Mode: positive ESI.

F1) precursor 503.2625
high [over 40%]: [267.176 [C19H23O+], 295.172]
mid [10 to 40%]: [133.101 [C10H13+], 177.131, 225.129 [C16H17O+], 225.165 [C17H21+], 237.166 [C18H21+], 253.160 [C18H21O+], 265.161, 268.179, 277.159 [C20H21O+], 296.173, 313.183 [C13H29O8+], 355.189 [C22H27O4+], 383.220 [C24H31O4+], 443.243 [C26H35O6+ (loss of C2H4O2)], 503.264 [C28H39O8+ precursor]]
low [up to 10%]: [137.106, 196.124, 209.133 [C16H17+], 211.114, 215.109 [C14H15O2+], 223.154 [C10H23O5+], 226.170, 235.147, 237.126 [C17H17O+], 249.165 [C19H21+], 251.146, 253.124 [C17H17O2+], 266.158, 297.182 [C20H25O2+], 314.187, 327.194 [C21H27O3+], 337.175, 353.217, 356.195]
What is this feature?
Composition C28H39O8+; not identified further. Confidence 0.97. Elutes at 9.3 min.

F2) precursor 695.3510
high [over 40%]: [105.035 [C7H5O+], 537.247, 577.274]
mid [10 to 40%]: [80.951, 83.048 [C5H7O+], 127.076 [C7H11O2+], 161.092 [C6H13N2O3+], 173.103, 175.115, 198.099, 227.138 [C11H19N2O3+], 239.144 [C17H19O+], 239.182 [C18H23+], 245.155 [C16H21O2+], 267.176 [C19H23O+], 269.182, 271.133 [C17H19O3+], 271.169 [C18H23O2+], 273.189, 295.165, 313.193, 333.394, 334.142 [C21H20NO3+], 381.161, 384.245, 411.216, 564.732, 577.354, 578.281, 596.244 [C32H38NO10+ (loss of C6H13N)], 633.340, 693.314, 695.355 [C38H51N2O10+ precursor]]
low [up to 10%]: [396.190, 503.160 [C24H27N2O10+], 592.788]
Identity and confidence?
Composition C38H51N2O10+; not identified further. This ion alone may not settle the call. Confidence 0.93. Elutes at 10.0 min.

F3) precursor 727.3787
high [over 40%]: [727.378 [C39H55N2O11+ precursor]]
mid [10 to 40%]: [131.048 [C9H7O+], 335.161, 519.318, 613.297, 648.731]
low [up to 10%]: [80.951, 96.917, 102.954, 134.005, 207.091 [C14H11N2+], 218.087, 225.094, 294.178, 313.170 [C22H21N2+], 355.261, 372.982, 374.923, 420.943, 434.240, 435.206, 457.259, 522.430, 529.949, 535.335, 539.303 [C32H43O7+], 558.969, 570.249, 603.279 [C32H43O11+], 647.784, 652.742, 653.357, 668.314, 691.258, 693.743, 709.799]
What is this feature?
Composition C39H55N2O11+; not identified further. This ion alone may not settle the call. Confidence 0.94. Elutes at 9.3 min.

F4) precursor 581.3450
high [over 40%]: [311.165 [C20H23O3+]]
mid [10 to 40%]: [193.160 [C13H21O+], 293.154 [C20H21O2+], 312.168, 329.174 [C20H25O4+]]
low [up to 10%]: [194.162, 195.120, 211.114, 223.112, 235.149, 263.148, 265.162, 275.143, 283.169, 294.157, 313.173, 330.180, 353.176 [C22H25O4+], 371.183]
What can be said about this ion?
Composition C35H49O7+; not identified further. Confidence 0.98. Elutes at 10.8 min.

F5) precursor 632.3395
high [over 40%]: [83.049 [C5H7O+], 267.175 [C19H23O+], 295.172, 313.182, 515.263 [C29H39O8+], 555.293 [C32H43O8+ (loss of C2H7NO2)]]
mid [10 to 40%]: [161.099, 201.129 [C14H17O+], 211.115 [C8H19O6+], 225.129 [C16H17O+], 239.147 [C10H23O6+], 249.166 [C19H21+], 253.160 [C18H21O+], 268.181, 277.160 [C20H21O+], 285.186 [C19H25O2+], 296.175, 355.189 [C22H27O4+], 415.211 [C24H31O6+], 516.265, 556.294]
low [up to 10%]: [95.050 [C6H7O+], 109.102 [C8H13+], 135.082 [C9H11O+], 149.099, 173.096 [C12H13O+], 197.135, 211.152, 225.165 [C17H21+], 229.123 [C15H17O2+], 229.164, 239.181 [C18H23+], 314.185, 373.200 [C22H29O5+], 455.245 [C27H35O6+], 517.270]
What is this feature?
Composition C34H50NO10+; not identified further. Likely class: Prenol lipids. Confidence 1.00. Elutes at 9.8 min.

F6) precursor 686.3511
high [over 40%]: [279.177, 297.186 [C20H25O2+], 427.247 [C26H35O5+]]
mid [10 to 40%]: [105.034 [C7H5O+], 251.180 [C19H23+], 269.190 [C19H25O+], 280.179, 298.189, 339.200 [C15H31O8+], 367.224 [C24H31O3+], 428.255, 549.286 [C33H41O7+]]
low [up to 10%]: [107.087 [C8H11+], 109.102 [C8H13+], 147.080 [C10H11O+], 159.082, 161.098, 173.134, 203.107, 209.132 [C16H17+], 215.147, 223.151, 237.127 [C17H17O+], 241.195 [C18H25+], 252.184, 270.197, 311.203, 315.196, 340.206, 357.209, 357.239 [C23H33O3+], 385.235 [C24H33O4+], 401.214, 445.256 [C26H37O6+], 487.267 [C28H39O7+], 547.288 [C30H43O9+]]
Identity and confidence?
Ion C37H52NO11+, likely [M+NH4]+ of C37H48O11; structure open. Confidence 0.99. Elutes at 10.5 min.

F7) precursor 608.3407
high [over 40%]: [267.176 [C19H23O+], 285.186 [C19H25O2+], 295.171, 313.182, 531.295 [C30H43O8+ (loss of C2H7NO2)]]
mid [10 to 40%]: [99.081 [C6H11O+], 149.099, 161.099, 173.099, 177.092 [C11H13O2+], 187.114, 201.129 [C14H17O+], 225.128 [C16H17O+], 229.126, 229.158 [C16H21O+], 239.144 [C17H19O+], 243.138 [C16H19O2+], 249.167 [C12H25O5+], 253.158 [C18H21O+], 255.141 [C10H23O7+], 257.156 [C17H21O2+], 257.194, 268.180, 277.160 [C20H21O+], 296.176, 314.184, 331.190 [C20H27O4+], 355.188 [C22H27O4+], 373.202, 532.298]
low [up to 10%]: [171.118 [C13H15+], 189.126 [C13H17O+], 197.134 [C15H17+], 207.113, 213.128 [C15H17O+], 225.164 [C17H21+]]
Identity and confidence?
Composition C32H50NO10+; not identified further. Confidence 1.00. Elutes at 9.3 min.

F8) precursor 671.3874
high [over 40%]: [671.388 [C37H55N2O9+ precursor]]
mid [10 to 40%]: [269.196, 295.174 [C13H27O7+], 297.188 [C13H29O7+], 353.169 [C17H25N2O6+], 385.200, 387.145 [C21H23O7+], 547.312, 609.291, 615.333 [C33H47N2O9+ (loss of C4H8)]]
low [up to 10%]: [119.087 [C9H11+], 133.063 [C9H9O+], 133.098 [C5H13N2O2+], 144.110, 152.080, 161.023 [C9H5O3+], 163.063, 197.141, 199.077 [C13H11O2+], 209.132 [C16H17+], 212.084, 278.172, 313.187, 315.012, 317.150, 346.229, 371.191, 395.304, 421.253, 435.164 [C22H27O9+], 439.229 [C23H35O8+], 447.109, 460.239, 504.310, 548.300, 653.183]
Which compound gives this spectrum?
Composition C37H55N2O9+; not identified further. This ion alone may not settle the call. Confidence 0.91. Elutes at 11.1 min.

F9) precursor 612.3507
high [over 40%]: [293.154 [C20H21O2+], 311.166]
mid [10 to 40%]: [107.049 [C7H7O+], 123.081 [C8H11O+], 149.098, 209.100 [C8H17O6+], 227.110 [C8H19O7+], 247.153 [C12H23O5+], 265.162 [C12H25O6+], 266.162 [C11H24NO6+], 275.135, 283.170 [C19H23O2+], 294.156, 312.168, 313.182, 329.177, 477.265 [C30H37O5+], 577.320 [C35H45O7+ (loss of H2O + NH3)]]
low [up to 10%]: [81.069 [C6H9+], 133.103, 161.098, 189.094, 199.116, 215.113, 215.148, 223.120, 225.129 [C16H17O+], 233.131 [C18H17+], 237.165 [C18H21+], 251.115, 251.144 [C18H19O+], 255.178, 295.169 [C20H23O2+], 411.223, 478.257 [C29H36NO5+], 578.319]
Annotation?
Composition C35H50NO8+; not identified further. Confidence 0.99. Elutes at 10.3 min.

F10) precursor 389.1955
high [over 40%]: [293.155 [C20H21O2+ (loss of C2H8O4)], 311.166 [C20H23O3+ (loss of C2H6O3)], 329.174 [C20H25O4+ (loss of C2H4O2)]]
mid [10 to 40%]: [265.158 [C19H21O+], 267.138 [C18H19O2+], 283.170 [C19H23O2+], 294.159, 312.168, 330.176, 389.196 [C22H29O6+ precursor]]
low [up to 10%]: [149.025, 185.093, 187.113 [C13H15O+], 211.115, 213.129, 223.114, 225.130, 227.110, 239.141 [C17H19O+], 241.127, 245.122, 251.109, 251.142, 253.124, 266.167, 268.143, 269.118 [C17H17O3+], 269.155 [C18H21O2+], 275.141 [C20H19O+], 281.156, 311.216, 313.174, 335.167 [C22H23O3+ (loss of 3 H2O)], 347.189, 353.174 [C22H25O4+ (loss of 2 H2O)], 371.187 [C22H27O5+ (loss of H2O)]]
What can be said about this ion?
Ion C22H29O6+, likely [M+H]+ of C22H28O6; structure open. Confidence 0.93. Elutes at 10.8 min.

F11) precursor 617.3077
high [over 40%]: [293.156, 311.166, 517.257, 617.309 [C35H46NaO8+ precursor]]
mid [10 to 40%]: [107.050 [C7H7O+], 149.098, 237.166 [C18H21+], 247.151 [C12H23O5+], 265.161, 283.171 [C19H23O2+], 312.170, 329.172, 351.157, 518.260]
low [up to 10%]: [107.089, 151.114, 161.098, 171.082 [C12H11O+], 175.080, 189.089, 195.118 [C15H15+], 201.093 [C13H13O2+], 207.115, 209.101 [C8H17O6+], 223.114 [C16H15O+], 225.129 [C16H17O+], 227.110 [C8H19O7+], 233.134 [C18H17+], 251.107 [C17H15O2+], 251.147 [C11H23O6+], 255.179, 266.164, 275.145, 294.159, 433.205, 499.242]
What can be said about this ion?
Ion C35H46NaO8+, likely [M+Na]+ of C35H46O8; structure open. This ion alone may not settle the call. Confidence 0.90. Elutes at 10.2 min.

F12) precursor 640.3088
high [over 40%]: [131.051 [C9H7O+], 475.232 [C26H35O8+]]
mid [10 to 40%]: [161.097 [C11H13O+], 267.172 [C19H23O+], 285.185 [C19H25O2+], 295.172, 313.179 [C20H25O3+], 355.190 [C22H27O4+], 373.204, 415.211 [C24H31O6+], 476.238, 563.263 [C33H39O8+ (loss of C2H7NO2)]]
low [up to 10%]: [103.055 [C8H7+], 123.083, 131.080, 132.054, 135.080 [C9H11O+], 173.098 [C12H13O+], 177.091 [C11H13O2+], 187.113 [C13H15O+], 209.135, 215.143 [C15H19O+], 225.127 [C16H17O+], 229.124 [C15H17O2+], 237.128 [C17H17O+], 239.146 [C10H23O6+], 239.181 [C18H23+], 249.167 [C12H25O5+], 253.160 [C18H21O+], 268.179, 277.158 [C20H21O+], 296.176, 314.185, 331.192 [C20H27O4+], 475.292, 564.266]
Which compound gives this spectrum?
Ion C35H46NO10+, likely [M+NH4]+ of C35H42O10; structure open. Confidence 0.98. Elutes at 9.1 min.

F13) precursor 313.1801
high [over 40%]: [313.181 [C20H25O3+ precursor]]
mid [10 to 40%]: [225.128 [C16H17O+ (loss of C4H8O2)], 295.167 [C20H23O2+ (loss of H2O)]]
low [up to 10%]: [83.050 [C5H7O+], 121.064 [C8H9O+], 123.081 [C8H11O+], 135.080 [C9H11O+], 143.088, 146.072, 149.097 [C10H13O+], 159.087, 161.100, 163.112 [C11H15O+], 167.086 [C13H11+], 171.084, 171.120, 173.130 [C13H17+], 191.108 [C12H15O2+], 192.112, 201.127 [C14H17O+], 207.117 [C16H15+], 211.117, 213.132, 217.129, 221.103, 235.115, 236.121, 239.180 [C18H23+ (loss of C2H2O3)], 243.138 [C16H19O2+ (loss of C4H6O)], 249.164 [C19H21+ (loss of CH2O2 + H2O)], 253.125, 267.171, 277.155 [C20H21O+ (loss of 2 H2O)], 285.186 [C19H25O2+ (loss of CO)], 295.193, 296.173]
Which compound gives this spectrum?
Composition C20H25O3+; not identified further. Confidence 0.96. Elutes at 10.1 min.

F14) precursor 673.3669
high [over 40%]: [515.260, 555.298 [C32H43O8+]]
mid [10 to 40%]: [83.048 [C5H7O+], 88.077 [C4H10NO+], 134.060 [C8H8NO+], 235.148 [C18H19+], 239.177, 243.140 [C16H19O2+], 249.166 [C12H25O5+], 267.177 [C12H27O6+], 277.155 [C15H21N2O3+], 285.184, 293.155 [C20H21O2+], 295.172 [C13H27O7+], 311.164 [C20H23O3+], 355.193, 413.233, 521.289, 556.298, 673.372 [C36H53N2O10+ precursor]]
low [up to 10%]: [109.068, 155.088, 195.118 [C15H15+], 227.145 [C16H19O+], 237.126 [C17H17O+], 251.182 [C19H23+], 253.160 [C18H21O+], 265.152 [C14H21N2O3+], 279.170 [C15H23N2O3+], 285.143 [C13H21N2O5+], 313.177, 354.178, 373.204, 397.187 [C20H29O8+], 415.195 [C20H31O9+], 515.324]
Best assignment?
Composition C36H53N2O10+; not identified further. This ion alone may not settle the call. Confidence 0.92. Elutes at 9.9 min.

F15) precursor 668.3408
high [over 40%]: [293.156, 381.207]
mid [10 to 40%]: [173.098, 251.146 [C11H23O6+], 263.144 [C19H19O+], 265.161 [C19H21O+], 283.171 [C19H23O2+], 294.159, 311.166, 415.191, 441.229 [C26H33O6+], 529.278 [C30H41O8+]]
low [up to 10%]: [105.033 [C7H5O+], 131.085 [C10H11+], 207.118, 219.116, 221.133 [C17H17+], 223.116 [C9H19O6+], 223.149 [C17H19+], 233.135 [C11H21O5+], 235.154 [C11H23O5+], 247.150 [C19H19+], 249.131 [C11H21O6+], 264.147, 266.164, 275.146 [C13H23O6+], 281.156 [C12H25O7+], 295.166, 312.165 [C12H26NO8+], 325.178 [C21H25O3+], 351.196 [C23H27O3+], 382.209, 442.228, 469.257 [C28H37O6+], 503.241 [C31H35O6+], 530.280]
Best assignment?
Composition C37H50NO10+; not identified further. Confidence 0.93. Elutes at 10.3 min.

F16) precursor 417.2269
high [over 40%]: [279.174 [C20H23O+], 297.186 [C20H25O2+], 417.225 [C24H33O6+ precursor]]
mid [10 to 40%]: [133.102 [C10H13+], 145.101 [C11H13+], 147.119, 149.097 [C10H13O+], 157.101 [C12H13+], 159.118 [C12H15+], 161.097 [C11H13O+], 171.119, 175.113 [C12H15O+], 211.148 [C16H19+], 221.138, 237.164 [C18H21+], 239.143 [C17H19O+], 251.182 [C19H23+], 269.190 [C19H25O+], 298.194, 357.207 [C22H29O4+ (loss of C2H4O2)], 389.228 [C23H33O5+ (loss of CO)]]
low [up to 10%]: [167.106 [C10H15O2+], 169.091, 187.116, 189.133, 195.121 [C8H19O5+], 201.129 [C14H17O+], 209.135, 222.140, 223.152 [C10H23O5+], 225.127 [C16H17O+], 255.174 [C18H23O+], 281.143, 315.198 [C20H27O3+], 329.215, 339.192 [C22H27O3+ (loss of C2H6O3)]]
What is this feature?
Composition C24H33O6+; not identified further. Confidence 0.99. Elutes at 9.1 min.

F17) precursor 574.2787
high [over 40%]: [295.169 [C20H23O2+], 313.181 [C20H25O3+]]
mid [10 to 40%]: [105.033 [C7H5O+], 173.099, 191.110, 225.129 [C16H17O+], 249.164 [C19H21+], 267.177, 277.161, 296.176, 314.185, 417.207 [C27H29O4+]]
low [up to 10%]: [121.066 [C8H9O+], 123.083, 135.080 [C9H11O+], 145.103, 159.083, 161.097 [C11H13O+], 163.114, 187.075 [C12H11O2+], 189.131, 199.114, 201.092 [C13H13O2+], 211.114, 229.125, 237.131 [C10H21O6+], 239.181 [C18H23+], 251.177 [C19H23+], 253.123 [C17H17O2+], 253.166 [C11H25O6+], 255.140 [C17H19O2+], 271.169 [C18H23O2+], 285.189, 399.194 [C27H27O3+], 418.210, 519.271 [C32H39O6+ (loss of C2HNO)]]
What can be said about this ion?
Ion C34H40NO7+, likely [M+NH4]+ of C34H36O7; structure open. Confidence 0.96. Elutes at 9.1 min.
Ranked candidates for C34H36O7 [M+NH4]+: Ingenol 3,20-dibenzoate, CC1=CC23C(=O)C(C=C(COC(=O)c4ccccc4)C(O)C2(O)C1OC(=O)c1ccccc1)C1C(CC3C)C1(C)C: 0.11; something else: 0.89

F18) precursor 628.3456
high [over 40%]: [311.165 [C20H23O3+]]
mid [10 to 40%]: [88.076, 107.050 [C7H7O+], 149.100, 247.151 [C12H23O5+], 265.161 [C19H21O+], 275.146 [C13H23O6+], 293.157 [C13H25O7+], 312.169]
low [up to 10%]: [95.087, 119.088, 121.070, 145.101, 157.099, 161.097 [C11H13O+], 181.107, 189.093, 201.091 [C13H13O2+], 211.116, 217.099, 223.113 [C16H15O+], 227.108 [C15H15O2+], 233.130 [C18H17+], 237.162 [C18H21+], 251.154, 255.176, 266.165, 267.142 [C11H23O7+], 269.122, 283.170 [C19H23O2+], 294.161, 313.177 [C20H25O3+], 353.183, 367.201, 385.206, 427.207 [C25H31O6+]]
What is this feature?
Ion C35H50NO9+, likely [M+NH4]+ of C35H46O9; structure open. Confidence 0.97. Elutes at 10.5 min.

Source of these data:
Mass spectrometer: Maxis II q-TOF
Study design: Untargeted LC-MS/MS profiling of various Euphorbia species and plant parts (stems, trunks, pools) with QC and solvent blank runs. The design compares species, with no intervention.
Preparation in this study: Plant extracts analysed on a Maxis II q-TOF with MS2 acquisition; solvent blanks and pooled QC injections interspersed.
Run type: pooled QC
Project: Various plant parts
